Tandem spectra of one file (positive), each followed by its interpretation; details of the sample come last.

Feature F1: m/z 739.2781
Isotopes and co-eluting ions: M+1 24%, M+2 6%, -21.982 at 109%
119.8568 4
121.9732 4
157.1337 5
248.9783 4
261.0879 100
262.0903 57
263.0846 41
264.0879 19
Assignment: Unassigned. tR 9.7 min. CE 50.

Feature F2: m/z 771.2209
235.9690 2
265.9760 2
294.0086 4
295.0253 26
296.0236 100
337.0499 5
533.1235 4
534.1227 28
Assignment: Unassigned. tR 9.7 min. CE 50.

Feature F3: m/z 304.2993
55.9630 4
58.0651 33 C3H8N+
62.8862 4
91.0541 100 C7H7+
153.1583 4
212.2361 23 C14H30N+ loss of C7H8
280.0100 4
304.2993 58 C21H38N+ precursor
Assignment: Benzododecinium, CCCCCCCCCCCC[N+](C)(C)Cc1ccccc1 or a close isomer (C21H38N, [M]+). Class: Benzene and substituted derivatives. (p = 0.97). tR 9.7 min. CE 50.
Possible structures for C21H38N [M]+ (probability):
0.97 Benzododecinium, CCCCCCCCCCCC[N+](C)(C)Cc1ccccc1
0.03 something else

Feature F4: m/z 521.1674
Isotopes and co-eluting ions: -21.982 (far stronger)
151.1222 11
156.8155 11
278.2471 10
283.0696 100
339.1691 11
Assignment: Unknown. tR 9.7 min. CE 50.

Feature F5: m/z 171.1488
46.0652 100 C2H8N+ loss of C7H11NO
55.0403 28
72.0445 91 C3H6NO+ loss of C6H13N
89.0709 36 C3H9N2O+ loss of C6H10
171.1500 53 C9H19N2O+ precursor
Assignment: C9H19N2O+; most likely C9H18N2O as [M+H]+. No structure assigned. (p = 0.91). tR 9.7 min. CE 50.
Possible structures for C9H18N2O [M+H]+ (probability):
0.15 3-Cyclohexyl-1,1-dimethylurea, CN(C)C(=O)NC1CCCCC1
0.85 something else

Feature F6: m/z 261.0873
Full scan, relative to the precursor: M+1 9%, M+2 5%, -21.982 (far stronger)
70.0649 1 C4H8N+ loss of C4H10NNaO4S
84.0805 3 C5H10N+ loss of C3H8NNaO4S
100.0755 3 C5H10NO+ loss of C3H8NNaO3S
112.0993 1
128.0943 1
131.1176 1 C6H15N2O+ loss of C2H3NaO3S
143.1178 1 C7H15N2O+ loss of CH3NaO3S
157.1333 9 C8H17N2O+ loss of HNaO3S
174.0197 1 C4H9NNaO3S+ loss of C4H9NO
261.0876 100 C8H18N2NaO4S+ precursor
Assignment: [M+Na]+ of C8H18N2O4S: 4-(2-Hydroxyethyl)-1-piperazineethanesulfonic acid, O=S(=O)(O)CCN1CCN(CCO)CC1. (p = 0.98). tR 9.7 min. CE 50.
Possible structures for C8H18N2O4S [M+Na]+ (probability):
0.98 4-(2-Hydroxyethyl)-1-piperazineethanesulfonic acid, O=S(=O)(O)CCN1CCN(CCO)CC1
0.02 something else

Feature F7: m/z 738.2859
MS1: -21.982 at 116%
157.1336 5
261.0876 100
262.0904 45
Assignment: Not annotated. tR 9.7 min. CE 50.

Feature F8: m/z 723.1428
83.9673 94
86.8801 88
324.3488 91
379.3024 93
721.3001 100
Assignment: Unknown. tR 9.8 min. CE 50.

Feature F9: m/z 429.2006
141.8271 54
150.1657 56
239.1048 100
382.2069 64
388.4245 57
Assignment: Not annotated. tR 9.7 min. CE 50.

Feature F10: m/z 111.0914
57.0321 1
70.0651 22 C4H8N+ loss of C2H3N
82.9910 1
89.9890 1
111.0915 100 C6H11N2+ precursor
Assignment: Composition C6H11N2+; not identified further. (p = 0.99). tR 9.7 min. CE 50.

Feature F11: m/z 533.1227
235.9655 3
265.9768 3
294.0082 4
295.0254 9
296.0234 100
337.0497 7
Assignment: Unassigned. tR 9.8 min. CE 50.

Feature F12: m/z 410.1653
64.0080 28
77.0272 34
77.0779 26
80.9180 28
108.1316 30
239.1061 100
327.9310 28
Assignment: No confident match or formula. tR 9.7 min. CE 50.

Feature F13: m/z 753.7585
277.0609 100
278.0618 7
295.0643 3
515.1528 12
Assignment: No confident match or formula. tR 9.7 min. CE 50.

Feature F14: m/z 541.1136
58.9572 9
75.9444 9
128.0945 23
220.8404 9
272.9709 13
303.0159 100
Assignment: Unknown. tR 9.7 min. CE 50.

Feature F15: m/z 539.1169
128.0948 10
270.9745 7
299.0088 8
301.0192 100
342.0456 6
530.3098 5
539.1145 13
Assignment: Unassigned. tR 9.8 min. CE 50.

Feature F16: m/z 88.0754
43.0178 27 C2H3O+ loss of C2H7N
70.0651 71 C4H8N+ loss of H2O
80.0609 11
88.0757 100 C4H10NO+ precursor
Assignment: Composition C4H10NO+; not identified further. Possibly formed in the source. (p = 0.98). tR 9.7 min. CE 50.

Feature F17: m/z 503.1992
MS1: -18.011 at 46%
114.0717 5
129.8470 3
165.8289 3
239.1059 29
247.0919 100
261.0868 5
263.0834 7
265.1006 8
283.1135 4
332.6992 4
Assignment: Not annotated. tR 9.7 min. CE 50.

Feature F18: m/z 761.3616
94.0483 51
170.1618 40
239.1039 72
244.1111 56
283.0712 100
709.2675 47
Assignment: No confident match or formula. tR 9.7 min. CE 50.

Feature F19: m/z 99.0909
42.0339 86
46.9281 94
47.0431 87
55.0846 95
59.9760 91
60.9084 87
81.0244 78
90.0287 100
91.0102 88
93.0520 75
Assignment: Unknown. tR 9.8 min. CE 50.

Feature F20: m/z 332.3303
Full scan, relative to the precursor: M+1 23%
58.0650 38 C3H8N+
73.9172 2
91.0541 100 C7H7+
106.9824 2
240.2681 26 C16H34N+ loss of C7H8
332.3303 65 C23H42N+ precursor
Assignment: Composition C23H42N+; not identified further. (p = 1.00). tR 9.7 min. CE 50.

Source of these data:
Organism or sample type: Homo sapiens (uninfected)
Acquired on: Thermo Orbitrap Exploris 240
Sample: health: uninfected; dose: 41 µM; time: 12 h; material: red blood cells; chromatography: HILIC; Atlantis Premier BEH Z-HILIC (100 x 2.1mm, 1.7um)
Study: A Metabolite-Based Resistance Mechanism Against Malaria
